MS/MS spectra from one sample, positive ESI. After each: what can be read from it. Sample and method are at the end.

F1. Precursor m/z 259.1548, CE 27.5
259.1521 | 69 <C13H23O5+ (precursor)>
185.0812 | 42 <C9H13O4+ (C4H10O lost)>
129.0186 | 1000 <C5H5O4+>
57.0708 | 70 <C4H9+>
What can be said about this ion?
C13H23O5+; most likely C13H22O5 as [M+H]+. No structure assigned. Class: Keto acids and derivatives. Confidence 0.96. Retention 107 s.
Chance of each structure for C13H22O5 [M+H]+: 0.09 bis(2-methylpropyl) 3-oxopentanedioate, CC(C)COC(=O)CC(=O)CC(=O)OCC(C)C | 0.08 dibutyl 3-oxopentanedioate, CCCCOC(=O)CC(=O)CC(=O)OCCCC | 0.06 dibutyl 2-acetylpropanedioate, CCCCOC(=O)C(C(C)=O)C(=O)OCCCC | 0.05 bis(2-methylpropyl) 2-acetylpropanedioate, CC(=O)C(C(=O)OCC(C)C)C(=O)OCC(C)C | 0.72 none of these

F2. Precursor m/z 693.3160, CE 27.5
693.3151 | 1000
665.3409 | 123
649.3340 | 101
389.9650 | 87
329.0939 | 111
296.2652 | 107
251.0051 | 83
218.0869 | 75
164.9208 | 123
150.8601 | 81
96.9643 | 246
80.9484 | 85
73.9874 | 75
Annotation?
No confident match or formula. Retention 107 s.

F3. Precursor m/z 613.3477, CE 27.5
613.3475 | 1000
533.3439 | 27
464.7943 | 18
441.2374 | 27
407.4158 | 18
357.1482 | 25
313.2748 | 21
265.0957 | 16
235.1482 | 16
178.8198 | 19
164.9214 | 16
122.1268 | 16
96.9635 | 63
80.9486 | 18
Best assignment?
Unassigned. Retention 112 s.

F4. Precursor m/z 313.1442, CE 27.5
271.2271 | 44
209.0813 | 67 <C11H13O4+>
191.0705 | 60 <C11H11O3+>
164.9209 | 45
159.0421 | 75
155.0469 | 41
149.0237 | 287 <C8H5O3+>
123.1174 | 71 <C9H15+>
109.1016 | 53 <C8H13+>
98.9848 | 197
97.1018 | 51 <C7H13+>
95.0862 | 118 <C7H11+>
91.0549 | 1000 <C7H7+>
85.1019 | 78 <C6H13+>
83.0863 | 66 <C6H11+>
81.0706 | 98 <C6H9+>
71.0864 | 92 <C5H11+>
69.0707 | 56 <C5H9+>
57.0708 | 148 <C4H9+>
What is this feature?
[M+H]+ of C19H20O4: Benzyl butyl phthalate, CCCCOC(=O)c1ccccc1C(=O)OCc1ccccc1, or an isomer much like it. Class: Benzene and substituted derivatives. Confidence 0.93. Retention 112 s.
Chance of each structure for C19H20O4 [M+H]+: 0.48 Benzyl butyl phthalate, CCCCOC(=O)c1ccccc1C(=O)OCc1ccccc1 | 0.52 none of these

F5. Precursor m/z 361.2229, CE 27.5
245.1388 | 67
185.0813 | 429 <C9H13O4+>
157.0135 | 74 <C6H5O5+>
129.0186 | 1000 <C5H5O4+>
Which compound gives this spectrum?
[M+H]+, C18H32O7, CCCCOC(=O)CC(O)(CC(=O)OCCCC)C(=O)OCCCC, Tributyl citrate [level 2]. (Carboxylic acids and derivatives). Retention 113 s.

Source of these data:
Species: Homo sapiens
Mass spectrometer: Thermo Q Exactive Orbitrap
Sample metadata: clinical group: healthy; extract: acetonitrile phase (polar lipids); material: adipose tissue; chromatography: Reversed phase; Thermo Accucore C18 (150 x 2.1mm,2.6um); sample source: Abdominal WAT; extraction phase: ACN
Data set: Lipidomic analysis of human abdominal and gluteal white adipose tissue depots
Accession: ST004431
